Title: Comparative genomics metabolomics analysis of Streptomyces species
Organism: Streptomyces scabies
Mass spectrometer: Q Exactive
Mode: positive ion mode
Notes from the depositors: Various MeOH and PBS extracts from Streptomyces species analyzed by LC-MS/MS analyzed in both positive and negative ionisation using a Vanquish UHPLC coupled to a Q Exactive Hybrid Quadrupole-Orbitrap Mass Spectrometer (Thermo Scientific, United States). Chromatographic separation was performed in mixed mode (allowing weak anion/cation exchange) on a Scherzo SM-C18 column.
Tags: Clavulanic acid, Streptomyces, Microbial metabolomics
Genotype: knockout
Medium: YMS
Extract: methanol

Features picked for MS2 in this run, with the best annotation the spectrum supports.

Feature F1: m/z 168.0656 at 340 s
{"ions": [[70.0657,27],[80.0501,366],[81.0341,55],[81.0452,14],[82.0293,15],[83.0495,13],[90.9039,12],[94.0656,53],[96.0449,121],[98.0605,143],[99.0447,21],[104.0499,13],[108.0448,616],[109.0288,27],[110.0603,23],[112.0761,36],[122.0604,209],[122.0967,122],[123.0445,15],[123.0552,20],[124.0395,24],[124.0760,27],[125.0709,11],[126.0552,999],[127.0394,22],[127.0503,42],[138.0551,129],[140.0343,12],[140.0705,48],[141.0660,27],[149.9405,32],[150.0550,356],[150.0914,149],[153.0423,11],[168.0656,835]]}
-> Composition C8H10NO3+; not identified further. Estimated probability 1.00.
Fragment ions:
- m/z 80.0501 C5H6N+ (loss of C3H4O3)
- m/z 81.0341 C5H5O+ (loss of C3H5NO2)
- m/z 94.0656 C6H8N+ (loss of C2H2O3)
- m/z 96.0449 C5H6NO+ (loss of C3H4O2)
- m/z 98.0605 C5H8NO+ (loss of C3H2O2)
- m/z 108.0448 C6H6NO+ (loss of C2H4O2)
- m/z 122.0604 C7H8NO+ (loss of CH2O2)
- m/z 126.0552 C6H8NO2+ (loss of C2H2O)
- m/z 138.0551 C7H8NO2+ (loss of CH2O)
- m/z 140.0705 C7H10NO2+ (loss of CO)
- m/z 150.0550 C8H8NO2+ (loss of H2O)
- m/z 168.0656 C8H10NO3+ precursor

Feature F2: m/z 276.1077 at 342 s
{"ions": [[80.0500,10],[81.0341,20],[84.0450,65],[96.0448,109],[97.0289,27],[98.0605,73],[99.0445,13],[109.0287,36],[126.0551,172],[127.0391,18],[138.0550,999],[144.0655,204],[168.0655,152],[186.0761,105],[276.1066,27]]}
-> Composition C11H18NO7+; not identified further. Class: Organooxygen compounds. Estimated probability 1.00.
Fragment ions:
- m/z 84.0450 C4H6NO+
- m/z 96.0448 C5H6NO+
- m/z 98.0605 C5H8NO+
- m/z 126.0551 C6H8NO2+
- m/z 138.0550 C7H8NO2+
- m/z 144.0655 C6H10NO3+
- m/z 168.0655 C8H10NO3+
- m/z 186.0761 C8H12NO4+ (loss of C3H6O3)
- m/z 276.1066 C11H18NO7+ precursor

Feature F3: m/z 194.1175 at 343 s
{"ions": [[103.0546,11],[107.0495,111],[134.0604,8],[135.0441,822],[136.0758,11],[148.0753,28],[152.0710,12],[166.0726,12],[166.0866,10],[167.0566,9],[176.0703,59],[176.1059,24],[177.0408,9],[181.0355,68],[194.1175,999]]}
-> Composition C11H16NO2+; not identified further. Estimated probability 1.00.
Fragment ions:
- m/z 107.0495 C7H7O+ (loss of C4H9NO)
- m/z 135.0441 C8H7O2+ (loss of C3H9N)
- m/z 194.1175 C11H16NO2+ precursor

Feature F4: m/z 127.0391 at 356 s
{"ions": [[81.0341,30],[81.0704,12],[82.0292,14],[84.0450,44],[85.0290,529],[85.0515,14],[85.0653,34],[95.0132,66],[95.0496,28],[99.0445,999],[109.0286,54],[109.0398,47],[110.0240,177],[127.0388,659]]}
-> Composition C6H7O3+; not identified further. Estimated probability 1.00.
Fragment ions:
- m/z 85.0290 C4H5O2+ (loss of C2H2O)
- m/z 95.0132 C5H3O2+ (loss of CH4O)
- m/z 99.0445 C5H7O2+ (loss of CO)
- m/z 109.0286 C6H5O2+ (loss of H2O)
- m/z 127.0388 C6H7O3+ precursor

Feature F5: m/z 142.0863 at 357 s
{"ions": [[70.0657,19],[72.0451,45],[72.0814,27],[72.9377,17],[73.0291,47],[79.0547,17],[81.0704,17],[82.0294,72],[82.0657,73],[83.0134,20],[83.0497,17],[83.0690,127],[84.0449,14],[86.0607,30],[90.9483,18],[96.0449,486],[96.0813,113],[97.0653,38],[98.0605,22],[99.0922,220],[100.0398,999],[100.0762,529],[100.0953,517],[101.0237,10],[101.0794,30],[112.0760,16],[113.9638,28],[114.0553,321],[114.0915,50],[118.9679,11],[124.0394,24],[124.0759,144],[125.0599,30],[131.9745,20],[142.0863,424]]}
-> Composition C7H12NO2+; not identified further. Estimated probability 1.00.
Fragment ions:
- m/z 72.0451 C3H6NO+ (loss of C4H6O)
- m/z 73.0291 C3H5O2+ (loss of C4H7N)
- m/z 82.0294 C4H4NO+ (loss of C3H8O)
- m/z 82.0657 C5H8N+ (loss of C2H4O2)
- m/z 96.0449 C5H6NO+ (loss of C2H6O)
- m/z 96.0813 C6H10N+ (loss of CH2O2)
- m/z 100.0398 C4H6NO2+ (loss of C3H6)
- m/z 100.0762 C5H10NO+ (loss of C2H2O)
- m/z 114.0553 C5H8NO2+ (loss of C2H4)
- m/z 114.0915 C6H12NO+ (loss of CO)
- m/z 124.0759 C7H10NO+ (loss of H2O)
- m/z 142.0863 C7H12NO2+ precursor

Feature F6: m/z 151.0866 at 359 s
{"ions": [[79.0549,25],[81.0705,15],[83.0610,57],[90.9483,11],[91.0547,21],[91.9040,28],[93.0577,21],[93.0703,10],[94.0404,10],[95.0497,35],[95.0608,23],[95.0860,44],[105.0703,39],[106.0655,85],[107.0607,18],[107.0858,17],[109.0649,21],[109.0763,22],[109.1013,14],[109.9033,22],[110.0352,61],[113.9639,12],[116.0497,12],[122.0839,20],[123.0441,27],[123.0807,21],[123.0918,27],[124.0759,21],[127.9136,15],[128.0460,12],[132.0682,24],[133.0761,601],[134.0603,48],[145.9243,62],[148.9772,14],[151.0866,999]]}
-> Likely formula C8H10N2O ([M+H]+, ion C8H11N2O+). Estimated probability 0.74.
Fragment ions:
- m/z 79.0549 C6H7+ (loss of C2H4N2O)
- m/z 83.0610 C4H7N2+ (loss of C4H4O)
- m/z 95.0497 C6H7O+ (loss of C2H4N2)
- m/z 95.0860 C7H11+ (loss of CN2O)
- m/z 106.0655 C7H8N+ (loss of CH3NO)
- m/z 123.0918 C7H11N2+ (loss of CO)
- m/z 133.0761 C8H9N2+ (loss of H2O)
- m/z 134.0603 C8H8NO+ (loss of NH3)
- m/z 151.0866 C8H11N2O+ precursor

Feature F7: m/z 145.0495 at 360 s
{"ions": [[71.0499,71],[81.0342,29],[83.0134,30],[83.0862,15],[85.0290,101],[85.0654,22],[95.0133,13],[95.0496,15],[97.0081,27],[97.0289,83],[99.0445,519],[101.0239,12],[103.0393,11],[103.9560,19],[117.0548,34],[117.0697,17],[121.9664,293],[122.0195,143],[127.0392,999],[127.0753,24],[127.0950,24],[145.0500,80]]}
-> Composition C6H9O4+; not identified further. Estimated probability 1.00.
Fragment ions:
- m/z 71.0499 C4H7O+ (loss of C2H2O3)
- m/z 85.0290 C4H5O2+ (loss of C2H4O2)
- m/z 97.0289 C5H5O2+ (loss of CH4O2)
- m/z 99.0445 C5H7O2+ (loss of CH2O2)
- m/z 127.0392 C6H7O3+ (loss of H2O)
- m/z 145.0500 C6H9O4+ precursor

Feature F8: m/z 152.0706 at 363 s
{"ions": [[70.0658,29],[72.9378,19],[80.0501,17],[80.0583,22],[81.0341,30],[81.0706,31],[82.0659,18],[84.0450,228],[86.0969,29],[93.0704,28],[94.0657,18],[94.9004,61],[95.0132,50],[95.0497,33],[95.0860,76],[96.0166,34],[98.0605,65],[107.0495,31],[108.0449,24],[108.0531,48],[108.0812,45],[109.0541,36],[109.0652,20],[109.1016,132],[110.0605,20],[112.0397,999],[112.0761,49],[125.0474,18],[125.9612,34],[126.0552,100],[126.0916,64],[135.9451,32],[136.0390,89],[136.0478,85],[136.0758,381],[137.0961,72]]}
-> Composition C8H10NO2+; not identified further. Estimated probability 0.99.
Fragment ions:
- m/z 84.0450 C4H6NO+ (loss of C4H4O)
- m/z 95.0132 C5H3O2+ (loss of C3H7N)
- m/z 98.0605 C5H8NO+ (loss of C3H2O)
- m/z 108.0812 C7H10N+ (loss of CO2)
- m/z 112.0397 C5H6NO2+ (loss of C3H4)
- m/z 126.0552 C6H8NO2+ (loss of C2H2)
- m/z 136.0390 C7H6NO2+ (loss of CH4)

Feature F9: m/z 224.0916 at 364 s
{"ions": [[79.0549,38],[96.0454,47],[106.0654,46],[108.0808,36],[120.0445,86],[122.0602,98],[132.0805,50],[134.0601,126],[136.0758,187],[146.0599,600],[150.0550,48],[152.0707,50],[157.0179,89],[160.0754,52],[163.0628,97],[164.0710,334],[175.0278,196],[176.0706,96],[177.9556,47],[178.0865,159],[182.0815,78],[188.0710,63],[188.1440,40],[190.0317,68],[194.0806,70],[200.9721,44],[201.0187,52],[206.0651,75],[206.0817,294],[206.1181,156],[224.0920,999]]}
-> Composition C11H14NO4+; not identified further. Estimated probability 0.99.
Fragment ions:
- m/z 79.0549 C6H7+
- m/z 96.0454 C5H6NO+
- m/z 106.0654 C7H8N+
- m/z 108.0808 C7H10N+
- m/z 120.0445 C7H6NO+
- m/z 122.0602 C7H8NO+
- m/z 132.0805 C9H10N+ (loss of C2H4O4)
- m/z 134.0601 C8H8NO+ (loss of C3H6O3)
- m/z 136.0758 C8H10NO+ (loss of C3H4O3)
- m/z 146.0599 C9H8NO+ (loss of C2H6O3)
- m/z 150.0550 C8H8NO2+ (loss of C3H6O2)
- m/z 152.0707 C8H10NO2+ (loss of C3H4O2)
- m/z 160.0754 C10H10NO+ (loss of CH2O2 + H2O)
- m/z 163.0628 C9H9NO2+•
- m/z 164.0710 C9H10NO2+ (loss of C2H4O2)
- m/z 176.0706 C10H10NO2+ (loss of CH4O2)
- m/z 178.0865 C10H12NO2+ (loss of CH2O2)
- m/z 182.0815 C9H12NO3+ (loss of C2H2O)
- m/z 188.0710 C11H10NO2+ (loss of 2 H2O)
- m/z 194.0806 C10H12NO3+ (loss of CH2O)
- m/z 206.0817 C11H12NO3+ (loss of H2O)
- m/z 224.0920 C11H14NO4+ precursor

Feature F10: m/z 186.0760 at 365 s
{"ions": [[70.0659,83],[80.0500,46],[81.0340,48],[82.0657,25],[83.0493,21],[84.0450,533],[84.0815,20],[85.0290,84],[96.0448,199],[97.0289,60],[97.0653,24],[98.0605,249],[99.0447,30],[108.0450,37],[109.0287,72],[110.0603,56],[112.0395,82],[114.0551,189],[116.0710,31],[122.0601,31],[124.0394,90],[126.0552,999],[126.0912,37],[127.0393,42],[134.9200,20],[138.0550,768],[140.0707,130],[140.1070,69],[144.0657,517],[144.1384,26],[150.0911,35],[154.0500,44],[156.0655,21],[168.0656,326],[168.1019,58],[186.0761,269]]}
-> Composition C8H12NO4+; not identified further. Estimated probability 1.00.
Fragment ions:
- m/z 70.0659 C4H8N+
- m/z 80.0500 C5H6N+
- m/z 81.0340 C5H5O+
- m/z 84.0450 C4H6NO+
- m/z 85.0290 C4H5O2+
- m/z 96.0448 C5H6NO+ (loss of C3H6O3)
- m/z 97.0289 C5H5O2+ (loss of C3H7NO2)
- m/z 98.0605 C5H8NO+ (loss of C3H4O3)
- m/z 109.0287 C6H5O2+ (loss of C2H7NO2)
- m/z 110.0603 C6H8NO+ (loss of C2H4O3)
- m/z 112.0395 C5H6NO2+ (loss of C3H6O2)
- m/z 114.0551 C5H8NO2+ (loss of C3H4O2)
- m/z 124.0394 C6H6NO2+ (loss of C2H6O2)
- m/z 126.0552 C6H8NO2+ (loss of C2H4O2)
- m/z 127.0393 C6H7O3+ (loss of C2H5NO)
- m/z 138.0550 C7H8NO2+ (loss of CH4O2)
- m/z 140.0707 C7H10NO2+ (loss of CH2O2)
- m/z 144.0657 C6H10NO3+ (loss of C2H2O)
- m/z 154.0500 C7H8NO3+ (loss of CH4O)
- m/z 168.0656 C8H10NO3+ (loss of H2O)
- m/z 186.0761 C8H12NO4+ precursor

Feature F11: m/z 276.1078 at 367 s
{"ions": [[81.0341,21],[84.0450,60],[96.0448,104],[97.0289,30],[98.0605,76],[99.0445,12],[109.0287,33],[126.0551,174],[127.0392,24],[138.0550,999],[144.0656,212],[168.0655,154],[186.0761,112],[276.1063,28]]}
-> Composition C11H18NO7+; not identified further. Class: Organooxygen compounds. Estimated probability 1.00.
Fragment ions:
- m/z 84.0450 C4H6NO+
- m/z 96.0448 C5H6NO+
- m/z 98.0605 C5H8NO+
- m/z 126.0551 C6H8NO2+
- m/z 138.0550 C7H8NO2+
- m/z 144.0656 C6H10NO3+
- m/z 168.0655 C8H10NO3+
- m/z 186.0761 C8H12NO4+ (loss of C3H6O3)
- m/z 276.1063 C11H18NO7+ precursor

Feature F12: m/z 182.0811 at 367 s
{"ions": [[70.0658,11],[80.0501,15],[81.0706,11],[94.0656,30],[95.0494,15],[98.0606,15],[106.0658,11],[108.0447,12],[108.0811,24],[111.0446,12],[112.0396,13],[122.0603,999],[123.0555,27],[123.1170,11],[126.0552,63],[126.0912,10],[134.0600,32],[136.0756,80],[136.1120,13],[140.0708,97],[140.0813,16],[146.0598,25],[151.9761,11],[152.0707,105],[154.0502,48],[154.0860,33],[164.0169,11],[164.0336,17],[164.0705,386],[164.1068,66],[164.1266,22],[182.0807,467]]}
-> Composition C9H12NO3+; not identified further. Estimated probability 0.99.
Fragment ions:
- m/z 122.0603 C7H8NO+ (loss of C2H4O2)
- m/z 126.0552 C6H8NO2+ (loss of C3H4O)
- m/z 136.0756 C8H10NO+ (loss of CH2O2)
- m/z 140.0708 C7H10NO2+ (loss of C2H2O)
- m/z 152.0707 C8H10NO2+ (loss of CH2O)
- m/z 154.0502 C7H8NO3+ (loss of C2H4)
- m/z 164.0705 C9H10NO2+ (loss of H2O)
- m/z 182.0807 C9H12NO3+ precursor

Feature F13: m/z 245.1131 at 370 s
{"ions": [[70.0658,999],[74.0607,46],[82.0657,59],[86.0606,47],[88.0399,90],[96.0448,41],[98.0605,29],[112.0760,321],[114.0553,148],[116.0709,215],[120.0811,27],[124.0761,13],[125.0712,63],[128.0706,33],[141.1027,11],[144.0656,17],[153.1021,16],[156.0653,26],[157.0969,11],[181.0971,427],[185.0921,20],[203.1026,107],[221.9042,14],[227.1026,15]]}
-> Likely formula C10H16N2O5 ([M+H]+, ion C10H17N2O5+). Class: Carboxylic acids and derivatives. Estimated probability 0.98.
Candidates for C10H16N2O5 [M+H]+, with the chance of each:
- 9% CC(=O)N1CCCC1C(=O)NC(CO)C(=O)O (in silico)
- 3% Prolylglutamic acid, O=C(O)CCC(NC(=O)C1CCCN1)C(=O)O
- 88% something else
Fragment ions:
- m/z 70.0658 C4H8N+
- m/z 74.0607 C3H8NO+
- m/z 82.0657 C5H8N+
- m/z 86.0606 C4H8NO+
- m/z 88.0399 C3H6NO2+
- m/z 96.0448 C5H6NO+
- m/z 112.0760 C6H10NO+
- m/z 114.0553 C5H8NO2+
- m/z 116.0709 C5H10NO2+
- m/z 125.0712 C6H9N2O+
- m/z 181.0971 C9H13N2O2+ (loss of CH2O2 + H2O)
- m/z 203.1026 C8H15N2O4+ (loss of C2H2O)

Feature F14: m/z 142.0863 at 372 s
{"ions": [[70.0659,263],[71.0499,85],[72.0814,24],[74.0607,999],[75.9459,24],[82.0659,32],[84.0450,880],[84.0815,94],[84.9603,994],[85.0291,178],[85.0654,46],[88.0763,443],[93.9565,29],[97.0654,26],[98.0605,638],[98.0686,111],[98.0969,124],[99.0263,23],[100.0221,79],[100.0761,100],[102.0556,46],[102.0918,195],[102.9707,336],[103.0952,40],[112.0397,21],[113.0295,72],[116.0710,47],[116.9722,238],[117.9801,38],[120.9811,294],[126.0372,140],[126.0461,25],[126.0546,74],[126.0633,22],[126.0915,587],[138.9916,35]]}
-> Composition C7H12NO2+; not identified further. Estimated probability 0.94.
Fragment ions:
- m/z 70.0659 C4H8N+ (loss of C3H4O2)
- m/z 71.0499 C4H7O+ (loss of C3H5NO)
- m/z 74.0607 C3H8NO+ (loss of C4H4O)
- m/z 84.0450 C4H6NO+ (loss of C3H6O)
- m/z 84.0815 C5H10N+ (loss of C2H2O2)
- m/z 85.0291 C4H5O2+ (loss of C3H7N)
- m/z 85.0654 C5H9O+ (loss of C2H3NO)
- m/z 88.0763 C4H10NO+ (loss of C3H2O)
- m/z 98.0605 C5H8NO+ (loss of C2H4O)
- m/z 98.0969 C6H12N+ (loss of CO2)
- m/z 100.0761 C5H10NO+ (loss of C2H2O)
- m/z 102.0556 C4H8NO2+ (loss of C3H4)
- m/z 116.0710 C5H10NO2+ (loss of C2H2)
- m/z 126.0546 C6H8NO2+ (loss of CH4)

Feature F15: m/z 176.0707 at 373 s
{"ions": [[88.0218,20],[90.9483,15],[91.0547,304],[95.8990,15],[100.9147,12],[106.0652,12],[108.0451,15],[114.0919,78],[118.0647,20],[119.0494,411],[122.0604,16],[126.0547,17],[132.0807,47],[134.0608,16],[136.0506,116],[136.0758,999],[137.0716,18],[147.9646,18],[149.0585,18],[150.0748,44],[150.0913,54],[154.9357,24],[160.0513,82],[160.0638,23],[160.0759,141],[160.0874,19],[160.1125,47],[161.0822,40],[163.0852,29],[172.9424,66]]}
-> Composition C10H10NO2+; not identified further. Estimated probability 0.98.
Fragment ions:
- m/z 91.0547 C7H7+ (loss of C3H3NO2)
- m/z 119.0494 C8H7O+ (loss of C2H3NO)
- m/z 132.0807 C9H10N+ (loss of CO2)

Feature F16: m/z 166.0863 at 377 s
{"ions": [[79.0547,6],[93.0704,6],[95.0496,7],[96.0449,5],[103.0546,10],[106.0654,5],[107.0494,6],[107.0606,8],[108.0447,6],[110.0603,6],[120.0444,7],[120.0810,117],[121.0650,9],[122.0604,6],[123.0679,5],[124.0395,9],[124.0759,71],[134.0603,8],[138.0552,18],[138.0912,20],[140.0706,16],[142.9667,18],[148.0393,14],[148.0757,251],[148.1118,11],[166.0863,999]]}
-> Likely formula C9H11NO2 ([M+H]+, ion C9H12NO2+). Estimated probability 0.93.
Fragment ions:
- m/z 120.0810 C8H10N+ (loss of CH2O2)
- m/z 124.0759 C7H10NO+ (loss of C2H2O)
- m/z 138.0552 C7H8NO2+ (loss of C2H4)
- m/z 138.0912 C8H12NO+ (loss of CO)
- m/z 140.0706 C7H10NO2+ (loss of C2H2)
- m/z 148.0757 C9H10NO+ (loss of H2O)
- m/z 166.0863 C9H12NO2+ precursor

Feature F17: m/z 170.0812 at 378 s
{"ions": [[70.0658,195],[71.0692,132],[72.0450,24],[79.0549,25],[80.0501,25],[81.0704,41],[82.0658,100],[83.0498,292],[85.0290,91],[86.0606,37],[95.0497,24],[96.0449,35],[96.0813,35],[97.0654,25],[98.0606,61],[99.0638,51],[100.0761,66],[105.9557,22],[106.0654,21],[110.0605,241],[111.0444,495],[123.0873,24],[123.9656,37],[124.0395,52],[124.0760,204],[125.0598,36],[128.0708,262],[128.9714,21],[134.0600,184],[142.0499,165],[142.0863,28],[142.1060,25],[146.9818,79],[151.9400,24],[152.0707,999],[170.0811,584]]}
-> Composition C8H12NO3+; not identified further. Estimated probability 1.00.
Fragment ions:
- m/z 70.0658 C4H8N+
- m/z 81.0704 C6H9+ (loss of C2H3NO3)
- m/z 82.0658 C5H8N+ (loss of C3H4O3)
- m/z 83.0498 C5H7O+ (loss of C3H5NO2)
- m/z 85.0290 C4H5O2+ (loss of C4H7NO)
- m/z 98.0606 C5H8NO+ (loss of C3H4O2)
- m/z 100.0761 C5H10NO+ (loss of C3H2O2)
- m/z 110.0605 C6H8NO+ (loss of C2H4O2)
- m/z 111.0444 C6H7O2+ (loss of C2H5NO)
- m/z 124.0395 C6H6NO2+ (loss of C2H6O)
- m/z 124.0760 C7H10NO+ (loss of CH2O2)
- m/z 128.0708 C6H10NO2+ (loss of C2H2O)
- m/z 134.0600 C8H8NO+ (loss of 2 H2O)
- m/z 142.0499 C6H8NO3+ (loss of C2H4)
- m/z 152.0707 C8H10NO2+ (loss of H2O)
- m/z 170.0811 C8H12NO3+ precursor

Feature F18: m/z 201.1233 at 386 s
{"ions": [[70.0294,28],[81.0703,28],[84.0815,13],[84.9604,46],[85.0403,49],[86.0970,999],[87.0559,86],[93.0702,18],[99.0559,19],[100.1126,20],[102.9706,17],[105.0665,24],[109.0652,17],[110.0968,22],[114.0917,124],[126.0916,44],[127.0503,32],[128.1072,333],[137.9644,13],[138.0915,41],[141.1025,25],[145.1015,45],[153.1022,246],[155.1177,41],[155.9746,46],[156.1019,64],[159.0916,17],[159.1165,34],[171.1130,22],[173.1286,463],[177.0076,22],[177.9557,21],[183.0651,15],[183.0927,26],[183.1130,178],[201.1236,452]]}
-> Composition C9H17N2O3+; not identified further. Class: Carboxylic acids and derivatives. Estimated probability 1.00.
Fragment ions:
- m/z 85.0403 C3H5N2O+
- m/z 86.0970 C5H12N+
- m/z 87.0559 C3H7N2O+
- m/z 114.0917 C6H12NO+ (loss of C3H5NO2)
- m/z 126.0916 C7H12NO+ (loss of C2H5NO2)
- m/z 128.1072 C7H14NO+ (loss of C2H3NO2)
- m/z 138.0915 C8H12NO+ (loss of CH5NO2)
- m/z 153.1022 C8H13N2O+ (loss of CH4O2)
- m/z 155.1177 C8H15N2O+ (loss of CH2O2)
- m/z 156.1019 C8H14NO2+ (loss of CH3NO)
- m/z 173.1286 C8H17N2O2+ (loss of CO)
- m/z 183.1130 C9H15N2O2+ (loss of H2O)
- m/z 201.1236 C9H17N2O3+ precursor
